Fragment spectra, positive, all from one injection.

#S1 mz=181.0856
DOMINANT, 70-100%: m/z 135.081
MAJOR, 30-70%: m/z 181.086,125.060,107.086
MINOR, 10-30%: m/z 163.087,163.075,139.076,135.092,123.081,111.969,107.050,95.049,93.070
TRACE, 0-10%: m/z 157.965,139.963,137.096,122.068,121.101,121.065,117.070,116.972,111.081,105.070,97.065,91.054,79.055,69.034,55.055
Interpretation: The ion is C10H13O3+. RT 77 s.
Fragment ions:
  55.055: C4H7+
  79.055: C6H7+
  91.054: C7H7+
  93.070: C7H9+
  95.049: C6H7O+
  97.065: C6H9O+
  107.050: C7H7O+
  107.086: C8H11+
  111.081: C7H11O+
  117.070: C9H9+
  121.065: C8H9O+
  123.081: C8H11O+
  125.060: C7H9O2+
  135.081: C9H11O+
  139.076: C8H11O2+
  163.075: C10H11O2+
  181.086: C10H13O3+ (precursor)

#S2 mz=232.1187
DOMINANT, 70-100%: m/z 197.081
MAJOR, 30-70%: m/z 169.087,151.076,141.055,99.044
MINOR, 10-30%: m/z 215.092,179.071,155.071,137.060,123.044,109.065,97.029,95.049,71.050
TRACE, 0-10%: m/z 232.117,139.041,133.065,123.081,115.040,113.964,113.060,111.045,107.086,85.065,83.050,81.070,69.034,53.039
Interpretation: Ion C10H18NO5+, likely [M+NH4]+ of C10H14O5; structure open. RT 39 s.
Fragment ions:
  53.039: C4H5+
  69.034: C4H5O+
  71.050: C4H7O+
  81.070: C6H9+
  83.050: C5H7O+
  95.049: C6H7O+
  97.029: C5H5O2+
  99.044: C5H7O2+
  109.065: C7H9O+
  111.045: C6H7O2+
  113.060: C6H9O2+
  115.040: C5H7O3+
  123.044: C7H7O2+
  123.081: C8H11O+
  133.065: C9H9O+
  137.060: C8H9O2+
  141.055: C7H9O3+
  151.076: C9H11O2+
  155.071: C8H11O3+
  169.087: C9H13O3+
  179.071: C10H11O3+
  197.081: C10H13O4+
  215.092: C10H15O5+
  232.117: C10H18NO5+ (precursor)

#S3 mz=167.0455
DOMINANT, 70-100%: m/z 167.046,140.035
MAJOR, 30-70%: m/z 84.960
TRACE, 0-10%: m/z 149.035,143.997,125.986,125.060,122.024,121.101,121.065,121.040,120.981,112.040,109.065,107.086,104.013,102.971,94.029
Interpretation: Ion C7H7N2O3+, likely [M+H]+ of C7H6N2O3; structure open. Likely class: Pyridines and derivatives. RT 40 s.
Fragment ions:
  140.035: C6H6NO3+
  167.046: C7H7N2O3+ (precursor)
Structure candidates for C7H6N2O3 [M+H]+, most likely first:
  6-carbamoylpyridine-2-carboxylic acid, NC(=O)c1cccc(C(=O)O)n1, p=12%
  2-carbamoylpyridine-4-carboxylic acid, NC(=O)c1cc(C(=O)O)ccn1, p=8%
  none of these, p=80%

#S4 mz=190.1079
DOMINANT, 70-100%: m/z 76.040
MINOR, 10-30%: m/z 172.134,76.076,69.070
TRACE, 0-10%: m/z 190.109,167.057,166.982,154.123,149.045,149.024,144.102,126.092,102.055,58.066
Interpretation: The ion is C8H16NO4+. Likely class: Carboxylic acids and derivatives. RT 64 s.
Fragment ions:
  58.066: C3H8N+
  69.070: C5H9+
  76.040: C2H6NO2+
  76.076: C3H10NO+
  190.109: C8H16NO4+ (precursor)

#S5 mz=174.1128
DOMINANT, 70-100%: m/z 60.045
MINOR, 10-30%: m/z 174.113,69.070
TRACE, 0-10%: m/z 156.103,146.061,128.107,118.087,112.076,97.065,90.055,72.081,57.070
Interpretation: Ion C8H16NO3+, likely [M+H]+ of C8H15NO3; structure open. Likely class: Carboxylic acids and derivatives. RT 69 s.
Fragment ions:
  60.045: C2H6NO+
  69.070: C5H9+
  72.081: C4H10N+
  174.113: C8H16NO3+ (precursor)

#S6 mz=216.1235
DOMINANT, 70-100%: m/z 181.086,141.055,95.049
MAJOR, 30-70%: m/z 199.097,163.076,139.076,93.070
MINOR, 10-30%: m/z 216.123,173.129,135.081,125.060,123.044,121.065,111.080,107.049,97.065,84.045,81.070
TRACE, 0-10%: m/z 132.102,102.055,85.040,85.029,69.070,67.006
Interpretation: Ion C10H18NO4+, likely [M+NH4]+ of C10H14O4; structure open. RT 59 s.
Fragment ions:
  69.070: C5H9+
  81.070: C6H9+
  85.029: C4H5O2+
  93.070: C7H9+
  95.049: C6H7O+
  97.065: C6H9O+
  107.049: C7H7O+
  111.080: C7H11O+
  121.065: C8H9O+
  123.044: C7H7O2+
  125.060: C7H9O2+
  135.081: C9H11O+
  139.076: C8H11O2+
  141.055: C7H9O3+
  163.076: C10H11O2+
  181.086: C10H13O3+
  199.097: C10H15O4+
  216.123: C10H18NO4+ (precursor)

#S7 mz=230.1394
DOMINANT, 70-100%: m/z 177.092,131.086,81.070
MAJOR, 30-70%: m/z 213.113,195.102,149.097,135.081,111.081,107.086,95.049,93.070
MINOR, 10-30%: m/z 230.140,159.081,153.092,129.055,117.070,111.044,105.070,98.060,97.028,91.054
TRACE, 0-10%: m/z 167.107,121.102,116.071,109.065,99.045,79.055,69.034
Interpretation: Ion C11H20NO4+, likely [M+NH4]+ of C11H16O4; structure open. RT 69 s.
Fragment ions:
  69.034: C4H5O+
  79.055: C6H7+
  81.070: C6H9+
  91.054: C7H7+
  93.070: C7H9+
  95.049: C6H7O+
  97.028: C5H5O2+
  99.045: C5H7O2+
  105.070: C8H9+
  107.086: C8H11+
  109.065: C7H9O+
  111.044: C6H7O2+
  111.081: C7H11O+
  117.070: C9H9+
  121.102: C9H13+
  129.055: C6H9O3+
  131.086: C10H11+
  135.081: C9H11O+
  149.097: C10H13O+
  153.092: C9H13O2+
  159.081: C11H11O+
  167.107: C10H15O2+
  177.092: C11H13O2+
  195.102: C11H15O3+
  213.113: C11H17O4+
  230.140: C11H20NO4+ (precursor)

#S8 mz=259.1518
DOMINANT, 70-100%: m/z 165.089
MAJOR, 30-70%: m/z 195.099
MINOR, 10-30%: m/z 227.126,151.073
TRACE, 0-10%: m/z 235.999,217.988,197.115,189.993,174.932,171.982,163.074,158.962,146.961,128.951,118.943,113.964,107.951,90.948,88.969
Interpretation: Ion C9H19N6O3+, likely [M+H]+ of C9H18N6O3; structure open. Likely class: Triazines. RT 41 s.
Fragment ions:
  165.089: C6H9N6+
  195.099: C7H11N6O+
  227.126: C8H15N6O2+
Structure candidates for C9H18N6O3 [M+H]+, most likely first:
  COCNc1nc(NCOC)nc(NCOC)n1, p=45%
  COCNc1nc(N)nc(N(COC)COC)n1, p=24%
  none of these, p=31%

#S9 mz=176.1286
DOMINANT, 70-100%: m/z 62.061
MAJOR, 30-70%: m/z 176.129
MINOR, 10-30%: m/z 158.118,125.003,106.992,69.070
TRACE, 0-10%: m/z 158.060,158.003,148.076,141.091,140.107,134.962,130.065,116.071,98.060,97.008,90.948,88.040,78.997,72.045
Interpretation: Ion C8H18NO3+, likely [M+H]+ of C8H17NO3; structure open. Likely class: Organonitrogen compounds. RT 47 s.
Fragment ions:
  62.061: C2H8NO+
  69.070: C5H9+
  158.118: C8H16NO2+
  176.129: C8H18NO3+ (precursor)

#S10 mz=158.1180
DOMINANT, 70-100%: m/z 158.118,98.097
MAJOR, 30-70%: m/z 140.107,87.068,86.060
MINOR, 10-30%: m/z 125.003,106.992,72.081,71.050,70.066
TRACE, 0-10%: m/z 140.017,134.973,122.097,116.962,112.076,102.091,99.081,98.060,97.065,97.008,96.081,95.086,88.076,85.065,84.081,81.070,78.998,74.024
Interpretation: Ion C8H16NO2+, likely [M+H]+ of C8H15NO2; structure open. RT 40 s.
Fragment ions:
  70.066: C4H8N+
  71.050: C4H7O+
  72.081: C4H10N+
  84.081: C5H10N+
  86.060: C4H8NO+
  88.076: C4H10NO+
  96.081: C6H10N+
  98.060: C5H8NO+
  98.097: C6H12N+
  102.091: C5H12NO+
  112.076: C6H10NO+
  122.097: C8H12N+
  140.107: C8H14NO+
  158.118: C8H16NO2+ (precursor)

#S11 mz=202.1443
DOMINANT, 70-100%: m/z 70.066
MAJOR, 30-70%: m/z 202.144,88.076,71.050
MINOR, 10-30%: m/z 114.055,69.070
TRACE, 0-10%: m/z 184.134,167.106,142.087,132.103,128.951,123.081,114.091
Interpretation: Ion C10H20NO3+, likely [M+H]+ of C10H19NO3; structure open. RT 94 s.
Fragment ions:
  69.070: C5H9+
  70.066: C4H8N+
  71.050: C4H7O+
  88.076: C4H10NO+
  114.055: C5H8NO2+
  184.134: C10H18NO2+
  202.144: C10H20NO3+ (precursor)

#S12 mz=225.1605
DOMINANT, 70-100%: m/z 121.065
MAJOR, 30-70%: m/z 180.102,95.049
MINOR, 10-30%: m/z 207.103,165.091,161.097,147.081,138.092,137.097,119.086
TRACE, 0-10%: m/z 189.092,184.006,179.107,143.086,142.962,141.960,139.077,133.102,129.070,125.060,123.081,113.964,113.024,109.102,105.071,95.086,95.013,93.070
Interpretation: The ion is C12H21N2O2+. RT 60 s.
Fragment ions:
  93.070: C7H9+
  95.013: C5H3O2+
  95.049: C6H7O+
  95.086: C7H11+
  105.071: C8H9+
  109.102: C8H13+
  119.086: C9H11+
  121.065: C8H9O+
  123.081: C8H11O+
  125.060: C7H9O2+
  129.070: C10H9+
  133.102: C10H13+
  137.097: C9H13O+
  138.092: C8H12NO+
  143.086: C11H11+
  147.081: C10H11O+
  161.097: C11H13O+
  165.091: C10H13O2+
  179.107: C11H15O2+
  180.102: C10H14NO2+
Structure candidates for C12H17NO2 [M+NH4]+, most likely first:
  C4 0 N-Acyl Tyramine, CCCC(=O)NCCc1ccc(O)cc1, p=10%
  none of these, p=90%

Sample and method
Source given for the study: AH 48
Instrument: Q Exactive
Study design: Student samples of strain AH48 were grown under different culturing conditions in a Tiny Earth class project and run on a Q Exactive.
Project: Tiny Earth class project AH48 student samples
